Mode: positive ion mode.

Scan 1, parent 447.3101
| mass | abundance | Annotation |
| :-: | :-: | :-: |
| 269.190 | 1.00 | C19H25O+ |
| 447.309 | 0.69 | C27H43O5+ (precursor) |
| 287.202 | 0.39 |  |
| 429.299 | 0.34 | C27H41O4+ loss of H2O |
| 270.194 | 0.28 |  |
| 437.191 | 0.20 |  |
| 419.174 | 0.16 |  |
| 411.294 | 0.09 |  |
| 159.116 | 0.08 | C12H15+ |
| 287.162 | 0.08 | C18H23O3+ |
| 322.093 | 0.08 |  |
| 309.207 | 0.07 |  |
| 420.181 | 0.07 |  |
| 393.282 | 0.07 |  |
| 445.325 | 0.06 |  |
| 200.031 | 0.06 |  |
| 209.138 | 0.06 | C9H21O5+ |
| 223.150 | 0.06 |  |
| 324.074 | 0.06 |  |
| 141.091 | 0.06 | C8H13O2+ |
| 199.146 | 0.06 |  |
| 198.132 | 0.06 |  |
| 165.094 | 0.05 |  |
| 276.273 | 0.05 |  |
| 227.174 | 0.05 |  |
| 272.218 | 0.05 |  |
| 288.204 | 0.05 |  |
| 405.178 | 0.05 |  |
What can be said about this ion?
The ion is C27H43O5+. Estimated probability 0.96. Eluted at 337 s.

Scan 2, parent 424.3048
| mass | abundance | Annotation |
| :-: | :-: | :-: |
| 371.258 | 1.00 | C24H35O3+ loss of 2 H2O + NH3 |
| 424.305 | 0.64 | C24H42NO5+ (precursor) |
| 353.247 | 0.48 | C24H33O2+ loss of H9NO3 |
| 355.261 | 0.31 |  |
| 372.260 | 0.28 |  |
| 335.237 | 0.26 | C24H31O+ loss of H11NO4 |
| 117.090 | 0.11 | C6H13O2+ |
| 389.270 | 0.10 |  |
| 175.132 | 0.10 | C9H19O3+ |
| 409.202 | 0.08 |  |
| 159.115 | 0.08 |  |
| 405.263 | 0.08 |  |
| 352.247 | 0.07 | C20H34NO4+ loss of C4H8O |
| 147.115 | 0.07 |  |
| 197.143 | 0.07 |  |
| 211.142 | 0.07 |  |
| 199.146 | 0.07 |  |
| 121.101 | 0.06 | C9H13+ |
| 205.124 | 0.06 |  |
| 354.247 | 0.06 |  |
| 107.083 | 0.06 |  |
| 166.070 | 0.05 | C5H12NO5+ |
| 261.168 | 0.05 | C13H25O5+ |
| 99.083 | 0.05 |  |
| 161.132 | 0.05 | C12H17+ |
| 223.152 | 0.05 |  |
| 263.169 | 0.05 |  |
| 271.062 | 0.05 |  |
What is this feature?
The ion is C24H42NO5+. Likely class: Steroids and steroid derivatives. Estimated probability 0.99. Eluted at 250 s.
Chance of each structure for C24H38O5 [M+NH4]+: 0.22 3-alpha-7-beta-12-keto, CC(CCC(=O)O)C1CCC2C3C(O)CC4CC(O)CCC4(C)C3CC(=O)C12C; 0.12 7-Ketodeoxycholic acid, CC(CCC(=O)O)C1CCC2C3C(=O)CC4CC(O)CCC4(C)C3CC(O)C12C; 0.10 3beta,7alpha,12alpha-Trihydroxychol-5-en-24-oic Acid, CC(CCC(=O)O)C1CCC2C3C(O)C=C4CC(O)CCC4(C)C3CC(O)C12C; 0.03 3-Dehydrocholic acid, CC(CCC(=O)O)C1CCC2C3C(O)CC4CC(=O)CCC4(C)C3CC(O)C12C; 0.53 other

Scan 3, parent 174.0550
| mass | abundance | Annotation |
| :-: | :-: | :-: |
| 174.055 | 1.00 | C10H8NO2+ (precursor) |
| 146.060 | 0.50 | C9H8NO+ loss of CO |
| 128.049 | 0.26 | C9H6N+ loss of CH2O2 |
| 156.044 | 0.06 | C10H6NO+ loss of H2O |
| 147.064 | 0.03 |  |
| 129.052 | 0.01 |  |
| 162.034 | 0.01 |  |
What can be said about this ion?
Ion C10H8NO2+, likely [M+H]+ of C10H7NO2; structure open. Estimated probability 0.99. Eluted at 134 s.
Chance of each structure for C10H7NO2 [M+H]+: 0.47 2-quinolinecarboxylic acid, O=C(O)c1ccc2ccccc2n1; 0.53 other

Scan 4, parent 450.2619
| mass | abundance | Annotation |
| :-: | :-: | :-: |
| 309.243 | 1.00 |  |
| 253.197 | 0.18 |  |
| 269.191 | 0.15 |  |
| 271.204 | 0.13 |  |
| 310.245 | 0.12 |  |
| 447.309 | 0.09 |  |
| 251.179 | 0.07 | C19H23+ |
| 448.318 | 0.07 |  |
| 287.207 | 0.07 |  |
| 213.162 | 0.06 |  |
| 447.268 | 0.05 |  |
| 93.065 | 0.05 |  |
| 448.237 | 0.05 |  |
| 149.100 | 0.05 |  |
| 289.213 | 0.05 |  |
| 144.096 | 0.04 |  |
| 448.286 | 0.04 |  |
| 84.090 | 0.04 |  |
| 81.071 | 0.04 |  |
| 255.192 | 0.04 |  |
| 341.243 | 0.04 |  |
| 188.107 | 0.04 |  |
| 143.084 | 0.04 |  |
| 235.207 | 0.04 |  |
| 425.128 | 0.04 |  |
| 211.168 | 0.03 |  |
| 419.137 | 0.03 |  |
| 135.118 | 0.03 |  |
Identity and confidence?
LPE 16:2, C21H40NO7P, [M+H]+; lysophosphatidylethanolamine by its class-specific fragments. Eluted at 310 s.

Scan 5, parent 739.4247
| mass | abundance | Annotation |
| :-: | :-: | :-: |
| 401.342 | 1.00 | C27H45O2+ |
| 402.345 | 0.26 |  |
| 383.332 | 0.13 |  |
| 737.373 | 0.12 |  |
| 384.336 | 0.06 |  |
| 403.349 | 0.05 |  |
| 365.322 | 0.04 |  |
| 739.419 | 0.04 | C42H53F2N8O2+ (precursor) |
| 737.499 | 0.04 |  |
| 735.452 | 0.03 |  |
| 736.393 | 0.03 |  |
| 735.394 | 0.03 |  |
| 133.088 | 0.03 |  |
| 736.484 | 0.03 |  |
| 163.112 | 0.03 |  |
| 677.354 | 0.03 |  |
| 215.137 | 0.03 |  |
| 401.279 | 0.03 |  |
| 177.124 | 0.02 |  |
| 175.150 | 0.02 |  |
| 161.132 | 0.02 |  |
| 617.332 | 0.02 |  |
| 178.130 | 0.02 |  |
| 276.150 | 0.02 |  |
| 678.361 | 0.02 |  |
| 497.288 | 0.02 |  |
| 377.241 | 0.02 |  |
| 735.951 | 0.02 |  |
Annotation?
Best formula C42H52F2N8O2 as [M+H]+; not identified further. Eluted at 383 s.

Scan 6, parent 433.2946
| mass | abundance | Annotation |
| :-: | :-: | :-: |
| 415.284 | 1.00 | C26H39O4+ loss of H2O |
| 397.274 | 0.69 | C26H37O3+ loss of 2 H2O |
| 379.258 | 0.33 |  |
| 416.292 | 0.29 | C26H40O4+• |
| 361.250 | 0.24 |  |
| 144.046 | 0.17 |  |
| 255.175 | 0.17 |  |
| 273.184 | 0.16 | C18H25O2+ |
| 187.114 | 0.16 |  |
| 398.278 | 0.14 |  |
| 337.256 | 0.14 |  |
| 162.132 | 0.13 |  |
| 413.299 | 0.11 |  |
| 201.127 | 0.11 | C14H17O+ |
| 372.304 | 0.11 |  |
| 244.094 | 0.10 |  |
| 207.140 | 0.10 |  |
| 413.265 | 0.10 |  |
| 221.159 | 0.10 |  |
| 208.124 | 0.09 |  |
| 261.176 | 0.09 |  |
| 135.081 | 0.09 | C9H11O+ |
| 324.051 | 0.09 |  |
| 416.133 | 0.09 |  |
| 109.051 | 0.09 |  |
| 175.114 | 0.09 |  |
| 133.097 | 0.08 |  |
| 313.105 | 0.08 |  |
What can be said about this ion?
The ion is C26H41O5+. Estimated probability 0.99. Eluted at 280 s.

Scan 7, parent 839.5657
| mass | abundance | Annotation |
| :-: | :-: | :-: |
| 431.277 | 1.00 |  |
| 432.283 | 0.24 |  |
| 449.290 | 0.23 | C26H41O6+ |
| 429.257 | 0.20 | C33H33+ |
| 839.560 | 0.11 | C48H80NaO10+ (precursor) |
| 356.268 | 0.10 |  |
| 355.267 | 0.09 |  |
| 432.228 | 0.07 |  |
| 433.287 | 0.06 |  |
| 373.273 | 0.05 | C24H37O3+ |
| 447.245 | 0.05 |  |
| 427.268 | 0.04 | C23H39O7+ |
| 428.268 | 0.04 |  |
| 430.260 | 0.04 |  |
| 411.219 | 0.04 |  |
| 450.290 | 0.03 |  |
| 632.419 | 0.03 |  |
| 632.926 | 0.03 |  |
| 631.404 | 0.03 |  |
| 431.229 | 0.03 |  |
| 227.184 | 0.03 |  |
| 502.963 | 0.02 |  |
| 253.153 | 0.02 |  |
| 465.259 | 0.02 |  |
| 836.433 | 0.02 |  |
| 152.082 | 0.02 |  |
| 343.212 | 0.02 |  |
| 428.237 | 0.02 |  |
What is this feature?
The ion is C48H80NaO10+. Likely class: Steroids and steroid derivatives. Estimated probability 1.00. Eluted at 253 s.

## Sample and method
Organism: Homo sapiens
Instrument: maXis impact HD
Study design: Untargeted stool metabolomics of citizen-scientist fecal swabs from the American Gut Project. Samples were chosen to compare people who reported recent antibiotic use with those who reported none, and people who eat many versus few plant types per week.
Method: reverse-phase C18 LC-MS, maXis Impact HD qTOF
Material: stool (fecal swab)
Extract: 90% ethanol-water
Data set: American Gut Phase 1 - Metabolomics
Keywords: human, stool, fecal, metabolome
MassIVE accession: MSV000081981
